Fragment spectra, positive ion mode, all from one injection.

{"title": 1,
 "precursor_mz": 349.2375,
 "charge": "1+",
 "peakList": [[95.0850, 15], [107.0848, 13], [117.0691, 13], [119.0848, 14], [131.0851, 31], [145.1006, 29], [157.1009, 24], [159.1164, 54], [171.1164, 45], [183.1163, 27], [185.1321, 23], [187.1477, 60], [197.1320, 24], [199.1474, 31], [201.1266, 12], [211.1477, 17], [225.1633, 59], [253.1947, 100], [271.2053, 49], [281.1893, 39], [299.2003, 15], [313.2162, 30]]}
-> The ion is C21H33O4+. Retention 632 s.
Peak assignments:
m/z 95.0850 C7H11+
m/z 107.0848 C8H11+
m/z 117.0691 C9H9+
m/z 119.0848 C9H11+
m/z 131.0851 C10H11+
m/z 145.1006 C11H13+
m/z 157.1009 C12H13+
m/z 159.1164 C12H15+
m/z 171.1164 C13H15+
m/z 183.1163 C14H15+
m/z 185.1321 C14H17+
m/z 187.1477 C14H19+
m/z 199.1474 C15H19+
m/z 201.1266 C14H17O+
m/z 253.1947 C19H25+ (C2H8O4 lost)
m/z 271.2053 C19H27O+ (C2H6O3 lost)
m/z 281.1893 C20H25O+ (CH8O3 lost)
m/z 299.2003 C20H27O2+ (CH6O2 lost)

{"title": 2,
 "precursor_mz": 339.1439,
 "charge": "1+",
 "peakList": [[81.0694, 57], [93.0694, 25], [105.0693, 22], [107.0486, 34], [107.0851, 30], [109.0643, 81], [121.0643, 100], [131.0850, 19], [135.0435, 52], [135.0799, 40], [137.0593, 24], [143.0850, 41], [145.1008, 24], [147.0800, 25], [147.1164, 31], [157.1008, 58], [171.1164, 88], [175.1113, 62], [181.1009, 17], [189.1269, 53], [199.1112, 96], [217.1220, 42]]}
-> Formula only (level 4): ion C17H23O7+; adduct uncertain. Retention 633 s.
Peak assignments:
m/z 81.0694 C6H9+
m/z 93.0694 C7H9+
m/z 105.0693 C8H9+
m/z 107.0486 C7H7O+
m/z 107.0851 C8H11+
m/z 109.0643 C7H9O+
m/z 121.0643 C8H9O+
m/z 131.0850 C10H11+
m/z 135.0435 C8H7O2+
m/z 135.0799 C9H11O+
m/z 137.0593 C8H9O2+
m/z 143.0850 C11H11+
m/z 145.1008 C11H13+
m/z 147.0800 C10H11O+
m/z 147.1164 C11H15+
m/z 157.1008 C12H13+
m/z 171.1164 C13H15+
m/z 175.1113 C12H15O+
m/z 181.1009 C14H13+
m/z 189.1269 C13H17O+
m/z 199.1112 C14H15O+
m/z 217.1220 C14H17O2+

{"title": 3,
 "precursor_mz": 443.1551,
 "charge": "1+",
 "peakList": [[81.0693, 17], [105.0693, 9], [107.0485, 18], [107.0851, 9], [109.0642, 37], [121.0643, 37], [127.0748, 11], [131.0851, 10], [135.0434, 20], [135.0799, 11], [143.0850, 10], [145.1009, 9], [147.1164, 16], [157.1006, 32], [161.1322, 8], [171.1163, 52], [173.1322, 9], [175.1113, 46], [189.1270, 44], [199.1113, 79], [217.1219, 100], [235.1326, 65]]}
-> Formula C20H26O11 ([M+H]+), rings plus double bonds: 8. No structure assigned. Retention 634 s.
Peak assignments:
m/z 81.0693 C6H9+
m/z 105.0693 C8H9+
m/z 107.0485 C7H7O+
m/z 107.0851 C8H11+
m/z 109.0642 C7H9O+
m/z 121.0643 C8H9O+
m/z 127.0748 C7H11O2+
m/z 131.0851 C10H11+
m/z 135.0434 C8H7O2+
m/z 135.0799 C9H11O+
m/z 143.0850 C11H11+
m/z 145.1009 C11H13+
m/z 147.1164 C11H15+
m/z 157.1006 C12H13+
m/z 161.1322 C12H17+
m/z 171.1163 C13H15+
m/z 173.1322 C13H17+
m/z 175.1113 C12H15O+
m/z 189.1270 C13H17O+
m/z 199.1113 C14H15O+
m/z 217.1219 C14H17O2+
m/z 235.1326 C14H19O3+

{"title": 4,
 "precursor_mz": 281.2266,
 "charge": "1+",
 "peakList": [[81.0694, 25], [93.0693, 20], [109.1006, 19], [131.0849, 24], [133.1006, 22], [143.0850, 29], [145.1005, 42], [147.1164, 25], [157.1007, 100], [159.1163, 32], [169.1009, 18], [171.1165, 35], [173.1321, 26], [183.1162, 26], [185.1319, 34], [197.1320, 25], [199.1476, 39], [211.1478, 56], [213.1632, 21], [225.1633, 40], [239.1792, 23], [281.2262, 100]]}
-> The ion is C21H29+. Retention 634 s.
Peak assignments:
m/z 81.0694 C6H9+
m/z 93.0693 C7H9+
m/z 109.1006 C8H13+
m/z 131.0849 C10H11+
m/z 133.1006 C10H13+
m/z 143.0850 C11H11+
m/z 145.1005 C11H13+
m/z 147.1164 C11H15+
m/z 157.1007 C12H13+
m/z 159.1163 C12H15+
m/z 169.1009 C13H13+
m/z 171.1165 C13H15+
m/z 173.1321 C13H17+
m/z 183.1162 C14H15+ (C7H14 lost)
m/z 185.1319 C14H17+ (C7H12 lost)
m/z 197.1320 C15H17+ (C6H12 lost)
m/z 199.1476 C15H19+ (C6H10 lost)
m/z 211.1478 C16H19+ (C5H10 lost)
m/z 213.1632 C16H21+ (C5H8 lost)
m/z 225.1633 C17H21+ (C4H8 lost)
m/z 239.1792 C18H23+ (C3H6 lost)
m/z 281.2262 precursor

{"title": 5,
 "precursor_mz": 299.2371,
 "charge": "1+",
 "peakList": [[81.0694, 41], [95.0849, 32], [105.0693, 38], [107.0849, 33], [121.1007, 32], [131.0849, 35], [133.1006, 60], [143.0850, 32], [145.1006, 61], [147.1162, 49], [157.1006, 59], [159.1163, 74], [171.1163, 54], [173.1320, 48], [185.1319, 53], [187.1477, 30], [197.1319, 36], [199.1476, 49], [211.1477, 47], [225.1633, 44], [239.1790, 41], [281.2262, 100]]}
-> The ion is C21H31O+. Likely class: Steroids and steroid derivatives. Retention 635 s.
Peak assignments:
m/z 81.0694 C6H9+
m/z 95.0849 C7H11+
m/z 105.0693 C8H9+
m/z 107.0849 C8H11+
m/z 121.1007 C9H13+
m/z 131.0849 C10H11+
m/z 133.1006 C10H13+
m/z 143.0850 C11H11+
m/z 145.1006 C11H13+
m/z 147.1162 C11H15+
m/z 157.1006 C12H13+
m/z 159.1163 C12H15+
m/z 171.1163 C13H15+
m/z 173.1320 C13H17+
m/z 185.1319 C14H17+
m/z 187.1477 C14H19+
m/z 197.1319 C15H17+
m/z 199.1476 C15H19+
m/z 211.1477 C16H19+ (C5H12O lost)
m/z 225.1633 C17H21+ (C4H10O lost)
m/z 239.1790 C18H23+ (C3H8O lost)
m/z 281.2262 C21H29+ (H2O lost)
Possible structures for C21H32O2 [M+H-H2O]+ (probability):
5beta-pregnan-3,20-dione, CC(=O)C1CCC2C3CCC4CC(=O)CCC4(C)C3CCC12C: 0.21
CC(=O)C1CCC2C3CC=C4CCCCC4(C)C3C(O)CC12C: 0.07
CC(=O)C1CCC2C3CCC4CC=CCC4(C)C3CC(O)C12C (in silico): 0.03
other: 0.69

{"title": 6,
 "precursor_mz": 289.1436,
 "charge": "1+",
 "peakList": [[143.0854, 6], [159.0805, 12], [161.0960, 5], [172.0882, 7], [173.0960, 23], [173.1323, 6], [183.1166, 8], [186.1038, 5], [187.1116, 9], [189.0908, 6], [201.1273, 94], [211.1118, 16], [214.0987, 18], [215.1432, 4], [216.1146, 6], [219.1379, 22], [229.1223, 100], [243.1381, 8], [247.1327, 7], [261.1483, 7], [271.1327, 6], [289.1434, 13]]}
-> The ion is C17H21O4+. Retention 640 s.
Peak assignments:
m/z 143.0854 C11H11+
m/z 159.0805 C11H11O+
m/z 161.0960 C11H13O+
m/z 173.0960 C12H13O+
m/z 173.1323 C13H17+
m/z 183.1166 C14H15+
m/z 187.1116 C13H15O+
m/z 189.0908 C12H13O2+
m/z 201.1273 C14H17O+ (C3H4O3 lost)
m/z 211.1118 C15H15O+ (C2H6O3 lost)
m/z 214.0987 C14H14O2+•
m/z 219.1379 C14H19O2+ (C3H2O2 lost)
m/z 229.1223 C15H17O2+ (C2H4O2 lost)
m/z 247.1327 C15H19O3+ (C2H2O lost)
m/z 261.1483 C16H21O3+ (CO lost)
m/z 271.1327 C17H19O3+ (H2O lost)
m/z 289.1434 precursor

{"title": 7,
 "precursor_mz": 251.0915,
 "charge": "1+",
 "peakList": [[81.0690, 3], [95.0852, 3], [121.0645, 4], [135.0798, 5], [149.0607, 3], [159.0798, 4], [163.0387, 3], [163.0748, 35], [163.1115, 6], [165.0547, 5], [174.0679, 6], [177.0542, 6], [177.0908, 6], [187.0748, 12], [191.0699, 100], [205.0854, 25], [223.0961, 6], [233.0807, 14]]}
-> C13H15O5+; most likely C13H14O5 as [M+H]+. No structure assigned. Retention 641 s.
Peak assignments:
m/z 135.0798 C9H11O+
m/z 163.0748 C10H11O2+ (C3H4O3 lost)
m/z 163.1115 C11H15O+ (C2O4 lost)
m/z 165.0547 C9H9O3+ (C4H6O2 lost)
m/z 177.0542 C10H9O3+ (C3H6O2 lost)
m/z 177.0908 C11H13O2+ (C2H2O3 lost)
m/z 187.0748 C12H11O2+ (CH2O2 + H2O lost)
m/z 191.0699 C11H11O3+ (C2H4O2 lost)
m/z 205.0854 C12H13O3+ (CH2O2 lost)
m/z 223.0961 C12H15O4+ (CO lost)
m/z 233.0807 C13H13O4+ (H2O lost)

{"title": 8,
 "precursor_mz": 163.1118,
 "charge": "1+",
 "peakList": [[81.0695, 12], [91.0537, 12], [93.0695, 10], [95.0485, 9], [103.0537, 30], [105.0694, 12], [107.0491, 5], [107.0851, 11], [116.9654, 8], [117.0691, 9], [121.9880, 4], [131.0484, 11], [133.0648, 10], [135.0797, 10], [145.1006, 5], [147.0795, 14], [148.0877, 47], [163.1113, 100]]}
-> The ion is C11H15O+. Retention 642 s.
Peak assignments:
m/z 81.0695 C6H9+ (C5H6O lost)
m/z 91.0537 C7H7+ (C4H8O lost)
m/z 93.0695 C7H9+ (C4H6O lost)
m/z 95.0485 C6H7O+ (C5H8 lost)
m/z 103.0537 C8H7+ (C3H8O lost)
m/z 105.0694 C8H9+ (C3H6O lost)
m/z 107.0491 C7H7O+ (C4H8 lost)
m/z 107.0851 C8H11+ (C3H4O lost)
m/z 117.0691 C9H9+ (C2H6O lost)
m/z 133.0648 C9H9O+ (C2H6 lost)
m/z 135.0797 C9H11O+ (C2H4 lost)
m/z 145.1006 C11H13+ (H2O lost)
m/z 147.0795 C10H11O+ (CH4 lost)
m/z 148.0877 C10H12O+•
m/z 163.1113 precursor

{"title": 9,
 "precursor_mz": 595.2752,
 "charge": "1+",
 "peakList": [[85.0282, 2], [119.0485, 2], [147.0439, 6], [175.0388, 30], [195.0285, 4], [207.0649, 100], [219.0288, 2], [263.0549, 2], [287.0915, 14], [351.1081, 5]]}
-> The ion is C30H43O12+. Retention 643 s.
Peak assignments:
m/z 147.0439 C9H7O2+
m/z 175.0388 C10H7O3+
m/z 195.0285 C9H7O5+
m/z 207.0649 C11H11O4+

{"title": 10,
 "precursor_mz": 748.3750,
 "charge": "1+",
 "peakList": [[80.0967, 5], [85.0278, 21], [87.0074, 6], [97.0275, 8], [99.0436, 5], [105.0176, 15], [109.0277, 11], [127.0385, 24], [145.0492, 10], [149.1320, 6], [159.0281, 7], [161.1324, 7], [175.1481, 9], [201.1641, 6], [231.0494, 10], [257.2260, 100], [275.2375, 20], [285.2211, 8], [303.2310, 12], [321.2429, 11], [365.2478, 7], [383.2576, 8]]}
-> C35H58NO16+; most likely C35H54O16 as [M+NH4]+. No structure assigned. Retention 644 s.
Peak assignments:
m/z 85.0278 C4H5O2+
m/z 87.0074 C3H3O3+
m/z 97.0275 C5H5O2+
m/z 99.0436 C5H7O2+
m/z 105.0176 C3H5O4+
m/z 109.0277 C6H5O2+
m/z 127.0385 C6H7O3+
m/z 145.0492 C6H9O4+
m/z 149.1320 C11H17+
m/z 159.0281 C6H7O5+
m/z 161.1324 C12H17+
m/z 175.1481 C13H19+
m/z 231.0494 C9H11O7+
m/z 257.2260 C19H29+
m/z 285.2211 C20H29O+
m/z 303.2310 C20H31O2+
m/z 321.2429 C23H31N+•
m/z 383.2576 C25H35O3+

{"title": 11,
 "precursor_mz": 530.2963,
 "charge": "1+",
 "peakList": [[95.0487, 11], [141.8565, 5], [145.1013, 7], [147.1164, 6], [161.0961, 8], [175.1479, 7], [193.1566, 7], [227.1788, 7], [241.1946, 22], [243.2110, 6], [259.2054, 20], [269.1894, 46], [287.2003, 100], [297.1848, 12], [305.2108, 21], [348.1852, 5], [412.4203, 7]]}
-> C26H44NO10+; most likely C26H40O10 as [M+NH4]+. No structure assigned. Retention 644 s.
Peak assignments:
m/z 95.0487 C6H7O+
m/z 145.1013 C11H13+
m/z 147.1164 C11H15+
m/z 161.0961 C11H13O+
m/z 175.1479 C13H19+
m/z 227.1788 C17H23+
m/z 241.1946 C18H25+
m/z 259.2054 C18H27O+
m/z 269.1894 C19H25O+
m/z 287.2003 C19H27O2+
m/z 305.2108 C19H29O3+

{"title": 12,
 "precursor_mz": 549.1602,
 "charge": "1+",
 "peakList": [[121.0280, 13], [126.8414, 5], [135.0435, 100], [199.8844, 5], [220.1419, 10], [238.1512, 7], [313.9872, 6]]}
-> Not annotated. Retention 648 s.

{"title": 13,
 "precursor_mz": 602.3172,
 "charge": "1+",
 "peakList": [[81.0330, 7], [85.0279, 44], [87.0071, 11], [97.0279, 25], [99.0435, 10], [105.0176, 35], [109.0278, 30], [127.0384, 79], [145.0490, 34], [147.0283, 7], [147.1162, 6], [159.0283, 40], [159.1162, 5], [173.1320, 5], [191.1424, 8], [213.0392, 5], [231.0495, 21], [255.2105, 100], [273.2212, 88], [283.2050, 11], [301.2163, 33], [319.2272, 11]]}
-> C29H48NO12+; most likely C29H44O12 as [M+NH4]+. No structure assigned. Retention 650 s.
Peak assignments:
m/z 81.0330 C5H5O+
m/z 85.0279 C4H5O2+
m/z 87.0071 C3H3O3+
m/z 97.0279 C5H5O2+
m/z 99.0435 C5H7O2+
m/z 105.0176 C3H5O4+
m/z 109.0278 C6H5O2+
m/z 127.0384 C6H7O3+
m/z 145.0490 C6H9O4+
m/z 147.0283 C5H7O5+
m/z 147.1162 C11H15+
m/z 159.0283 C6H7O5+
m/z 159.1162 C12H15+
m/z 173.1320 C13H17+
m/z 191.1424 C13H19O+
m/z 213.0392 C9H9O6+
m/z 231.0495 C9H11O7+
m/z 255.2105 C19H27+
m/z 273.2212 C19H29O+
m/z 283.2050 C20H27O+

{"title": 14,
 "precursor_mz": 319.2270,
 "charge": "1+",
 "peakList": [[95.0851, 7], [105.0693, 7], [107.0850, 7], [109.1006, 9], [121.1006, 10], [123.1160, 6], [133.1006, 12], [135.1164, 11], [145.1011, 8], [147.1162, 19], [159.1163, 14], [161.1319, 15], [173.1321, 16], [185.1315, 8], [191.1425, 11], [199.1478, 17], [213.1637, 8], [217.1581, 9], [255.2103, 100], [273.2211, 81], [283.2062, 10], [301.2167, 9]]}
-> The ion is C20H31O3+. Retention 651 s.
Peak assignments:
m/z 95.0851 C7H11+
m/z 105.0693 C8H9+
m/z 107.0850 C8H11+
m/z 109.1006 C8H13+
m/z 121.1006 C9H13+
m/z 123.1160 C9H15+
m/z 133.1006 C10H13+
m/z 135.1164 C10H15+
m/z 145.1011 C11H13+
m/z 147.1162 C11H15+
m/z 159.1163 C12H15+
m/z 161.1319 C12H17+
m/z 173.1321 C13H17+
m/z 185.1315 C14H17+
m/z 191.1425 C13H19O+
m/z 199.1478 C15H19+
m/z 213.1637 C16H21+
m/z 217.1581 C15H21O+
m/z 255.2103 C19H27+ (CH2O2 + H2O lost)
m/z 273.2211 C19H29O+ (CH2O2 lost)

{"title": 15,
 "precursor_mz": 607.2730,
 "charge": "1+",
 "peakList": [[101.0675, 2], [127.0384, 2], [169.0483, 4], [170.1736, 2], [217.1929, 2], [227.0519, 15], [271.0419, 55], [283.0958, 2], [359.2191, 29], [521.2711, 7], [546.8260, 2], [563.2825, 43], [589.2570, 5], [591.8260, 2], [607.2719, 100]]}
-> C29H44NaO12+; most likely C29H44O12 as [M+Na]+. No structure assigned. Likely class: Prenol lipids. Retention 651 s.
Peak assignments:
m/z 169.0483 C8H9O4+
m/z 227.0519 C8H12NaO6+
m/z 271.0419 C9H12NaO8+
m/z 283.0958 C17H15O4+
m/z 521.2711 C26H42NaO9+ (C3H2O3 lost)
m/z 607.2719 precursor

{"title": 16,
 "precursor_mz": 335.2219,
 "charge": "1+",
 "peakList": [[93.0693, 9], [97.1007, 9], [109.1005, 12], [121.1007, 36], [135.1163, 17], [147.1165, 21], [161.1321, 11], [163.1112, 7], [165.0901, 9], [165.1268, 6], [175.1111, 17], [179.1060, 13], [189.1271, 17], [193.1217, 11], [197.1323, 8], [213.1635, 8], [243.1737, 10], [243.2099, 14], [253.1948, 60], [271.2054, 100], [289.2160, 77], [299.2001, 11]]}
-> C20H31O4+; most likely C20H30O4 as [M+H]+. No structure assigned. Retention 652 s.
Peak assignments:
m/z 93.0693 C7H9+
m/z 97.1007 C7H13+
m/z 109.1005 C8H13+
m/z 121.1007 C9H13+
m/z 135.1163 C10H15+
m/z 147.1165 C11H15+
m/z 161.1321 C12H17+
m/z 163.1112 C11H15O+
m/z 165.0901 C10H13O2+
m/z 165.1268 C11H17O+
m/z 175.1111 C12H15O+
m/z 179.1060 C11H15O2+
m/z 189.1271 C13H17O+
m/z 193.1217 C12H17O2+
m/z 213.1635 C16H21+
m/z 243.1737 C17H23O+ (C3H8O3 lost)
m/z 243.2099 C18H27+ (C2H4O4 lost)
m/z 253.1948 C19H25+ (CH6O4 lost)
m/z 271.2054 C19H27O+ (CH2O2 + H2O lost)
m/z 289.2160 C19H29O2+ (CH2O2 lost)
m/z 299.2001 C20H27O2+ (2 H2O lost)
Possible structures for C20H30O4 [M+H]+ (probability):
C=CC1(C)CC(O)C2(CCC3C(C)(C(=O)O)CCCC3(C)C2=O)C1: 0.11
8alpha-8-Hydroxy-12-oxo-13-abieten-18-oic acid, CC(C)C1=CC2(O)CCC3C(C)(C(=O)O)CCCC3(C)C2CC1=O: 0.05
CC1C(=O)C23CCC4C(C)(C(=O)O)CCCC4(C)C2(O)CCC1C3: 0.04
other: 0.80

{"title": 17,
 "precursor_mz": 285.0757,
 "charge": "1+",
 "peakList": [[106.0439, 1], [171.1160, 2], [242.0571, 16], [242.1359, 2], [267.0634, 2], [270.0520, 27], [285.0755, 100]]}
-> The ion is C16H13O5+. Retention 654 s.
Peak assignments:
m/z 242.0571 C14H10O4+•
m/z 267.0634 C16H11O4+ (H2O lost)
m/z 270.0520 C15H10O5+•
m/z 285.0755 precursor

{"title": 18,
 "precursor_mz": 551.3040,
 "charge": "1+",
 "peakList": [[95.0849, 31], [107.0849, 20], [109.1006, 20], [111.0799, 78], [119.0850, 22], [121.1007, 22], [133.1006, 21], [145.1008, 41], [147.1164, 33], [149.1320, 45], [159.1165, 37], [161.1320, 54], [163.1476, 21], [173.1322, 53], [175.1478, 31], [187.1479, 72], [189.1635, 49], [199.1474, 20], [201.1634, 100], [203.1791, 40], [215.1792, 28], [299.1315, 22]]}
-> Level 3: related to the [M+H]+ ion of a known compound, C=C(C)C1CCC2(C(=O)O)CCC3(C)C(CCC4C5(C)CCC(=O)C(C)(C)C5C(O)CC43C)C12, with +O3S (+79.9568 Da). Ion C30H47O7S+, neutral C30H46O7S. Most simply sulfate added, position undetermined. The formula is firmer than the structure. Retention 655 s.
Peak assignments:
m/z 95.0849 C7H11+
m/z 107.0849 C8H11+
m/z 109.1006 C8H13+
m/z 119.0850 C9H11+
m/z 121.1007 C9H13+
m/z 133.1006 C10H13+
m/z 145.1008 C11H13+
m/z 147.1164 C11H15+
m/z 149.1320 C11H17+
m/z 159.1165 C12H15+
m/z 161.1320 C12H17+
m/z 163.1476 C12H19+
m/z 173.1322 C13H17+
m/z 175.1478 C13H19+
m/z 187.1479 C14H19+
m/z 189.1635 C14H21+
m/z 199.1474 C15H19+
m/z 201.1634 C15H21+
m/z 203.1791 C15H23+
m/z 215.1792 C16H23+

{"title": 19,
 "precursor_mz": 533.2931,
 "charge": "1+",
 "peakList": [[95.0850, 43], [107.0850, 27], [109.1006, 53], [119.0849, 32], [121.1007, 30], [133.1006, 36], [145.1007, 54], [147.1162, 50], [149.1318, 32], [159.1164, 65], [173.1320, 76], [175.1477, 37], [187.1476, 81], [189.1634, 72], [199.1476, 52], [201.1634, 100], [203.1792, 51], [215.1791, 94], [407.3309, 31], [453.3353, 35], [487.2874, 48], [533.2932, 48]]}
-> Precursor ion composition C30H45O6S+; no structure assigned. Retention 655 s.
Peak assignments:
m/z 95.0850 C7H11+
m/z 107.0850 C8H11+
m/z 109.1006 C8H13+
m/z 119.0849 C9H11+
m/z 121.1007 C9H13+
m/z 133.1006 C10H13+
m/z 145.1007 C11H13+
m/z 147.1162 C11H15+
m/z 149.1318 C11H17+
m/z 159.1164 C12H15+
m/z 173.1320 C13H17+
m/z 175.1477 C13H19+
m/z 187.1476 C14H19+
m/z 189.1634 C14H21+
m/z 199.1476 C15H19+
m/z 201.1634 C15H21+
m/z 203.1792 C15H23+
m/z 215.1791 C16H23+
m/z 453.3353 C30H45O3+ (SO3 lost)
m/z 533.2932 precursor

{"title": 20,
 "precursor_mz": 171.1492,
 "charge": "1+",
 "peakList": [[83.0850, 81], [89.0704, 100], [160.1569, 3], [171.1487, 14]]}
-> C9H19N2O+; most likely C9H18N2O as [M+H]+. No structure assigned. Retention 656 s.
Peak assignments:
m/z 83.0850 C6H11+ (C3H8N2O lost)
m/z 89.0704 C3H9N2O+ (C6H10 lost)
m/z 171.1487 precursor

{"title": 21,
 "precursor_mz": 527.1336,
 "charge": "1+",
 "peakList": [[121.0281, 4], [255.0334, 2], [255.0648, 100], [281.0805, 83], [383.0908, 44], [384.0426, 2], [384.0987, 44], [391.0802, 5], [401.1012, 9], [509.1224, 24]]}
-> Ion formula probably C30H23O9+. Retention 656 s.
Peak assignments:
m/z 255.0648 C15H11O4+
m/z 281.0805 C17H13O4+
m/z 383.0908 C24H15O5+
m/z 384.0987 C24H16O5+•
m/z 391.0802 C22H15O7+
m/z 401.1012 C24H17O6+
m/z 509.1224 C30H21O8+ (H2O lost)

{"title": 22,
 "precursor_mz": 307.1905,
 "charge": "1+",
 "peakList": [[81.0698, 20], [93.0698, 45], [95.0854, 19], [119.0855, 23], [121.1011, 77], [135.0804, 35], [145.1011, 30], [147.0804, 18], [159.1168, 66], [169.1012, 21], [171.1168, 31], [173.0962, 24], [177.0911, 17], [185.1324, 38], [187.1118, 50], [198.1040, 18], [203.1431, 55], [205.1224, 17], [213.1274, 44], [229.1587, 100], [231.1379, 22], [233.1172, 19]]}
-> The ion is C18H27O4+. Retention 656 s.
Peak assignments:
m/z 81.0698 C6H9+
m/z 93.0698 C7H9+
m/z 95.0854 C7H11+
m/z 119.0855 C9H11+
m/z 121.1011 C9H13+
m/z 135.0804 C9H11O+
m/z 145.1011 C11H13+
m/z 147.0804 C10H11O+
m/z 159.1168 C12H15+
m/z 171.1168 C13H15+
m/z 173.0962 C12H13O+
m/z 177.0911 C11H13O2+
m/z 185.1324 C14H17+
m/z 187.1118 C13H15O+
m/z 203.1431 C14H19O+
m/z 205.1224 C13H17O2+
m/z 213.1274 C15H17O+ (C3H10O3 lost)
m/z 229.1587 C16H21O+ (C2H6O3 lost)
m/z 231.1379 C15H19O2+ (C3H8O2 lost)
m/z 233.1172 C14H17O3+ (C4H10O lost)

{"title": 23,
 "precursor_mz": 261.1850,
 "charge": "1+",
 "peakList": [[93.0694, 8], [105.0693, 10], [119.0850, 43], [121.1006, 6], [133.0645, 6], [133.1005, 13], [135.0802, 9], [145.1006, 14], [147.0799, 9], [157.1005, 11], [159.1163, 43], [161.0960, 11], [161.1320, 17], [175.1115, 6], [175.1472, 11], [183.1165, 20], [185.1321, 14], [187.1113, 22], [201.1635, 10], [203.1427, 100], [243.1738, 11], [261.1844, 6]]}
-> The ion is C17H25O2+. Retention 656 s.
Peak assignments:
m/z 93.0694 C7H9+
m/z 105.0693 C8H9+
m/z 119.0850 C9H11+
m/z 121.1006 C9H13+
m/z 133.0645 C9H9O+
m/z 133.1005 C10H13+
m/z 135.0802 C9H11O+
m/z 145.1006 C11H13+
m/z 147.0799 C10H11O+
m/z 157.1005 C12H13+
m/z 159.1163 C12H15+
m/z 161.0960 C11H13O+
m/z 161.1320 C12H17+
m/z 175.1115 C12H15O+ (C5H10O lost)
m/z 175.1472 C13H19+ (C4H6O2 lost)
m/z 183.1165 C14H15+ (C3H10O2 lost)
m/z 185.1321 C14H17+ (C3H8O2 lost)
m/z 187.1113 C13H15O+ (C4H10O lost)
m/z 201.1635 C15H21+ (C2H4O2 lost)
m/z 203.1427 C14H19O+ (C3H6O lost)
m/z 243.1738 C17H23O+ (H2O lost)
m/z 261.1844 precursor

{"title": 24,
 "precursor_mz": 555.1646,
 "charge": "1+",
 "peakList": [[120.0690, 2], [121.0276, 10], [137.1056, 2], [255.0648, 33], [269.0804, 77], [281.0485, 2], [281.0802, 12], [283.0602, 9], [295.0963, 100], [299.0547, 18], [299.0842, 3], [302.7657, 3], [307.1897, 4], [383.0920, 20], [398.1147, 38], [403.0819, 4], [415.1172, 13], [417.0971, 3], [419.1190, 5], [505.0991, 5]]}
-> Unknown. Retention 656 s.

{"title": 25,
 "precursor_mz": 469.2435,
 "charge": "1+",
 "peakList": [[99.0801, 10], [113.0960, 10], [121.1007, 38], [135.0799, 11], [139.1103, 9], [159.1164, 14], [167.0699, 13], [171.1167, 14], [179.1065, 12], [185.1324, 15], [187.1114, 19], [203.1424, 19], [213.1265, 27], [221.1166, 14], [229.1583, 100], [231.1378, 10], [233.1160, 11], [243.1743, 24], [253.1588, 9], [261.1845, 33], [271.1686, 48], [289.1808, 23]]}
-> The ion is C24H37O9+. Retention 657 s.
Peak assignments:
m/z 99.0801 C6H11O+
m/z 113.0960 C7H13O+
m/z 121.1007 C9H13+
m/z 135.0799 C9H11O+
m/z 139.1103 C9H15O+
m/z 159.1164 C12H15+
m/z 167.0699 C9H11O3+
m/z 171.1167 C13H15+
m/z 179.1065 C11H15O2+
m/z 185.1324 C14H17+
m/z 187.1114 C13H15O+
m/z 203.1424 C14H19O+
m/z 213.1265 C15H17O+
m/z 221.1166 C13H17O3+
m/z 229.1583 C16H21O+
m/z 231.1378 C15H19O2+
m/z 233.1160 C14H17O3+
m/z 243.1743 C17H23O+
m/z 261.1845 C17H25O2+
m/z 271.1686 C18H23O2+

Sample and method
Instrument: Orbitrap Fusion
Run type: pooled QC
Method: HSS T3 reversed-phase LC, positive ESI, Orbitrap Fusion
Title: Sorghum Root Metabolomics
Keywords: Sorghum, root, plant
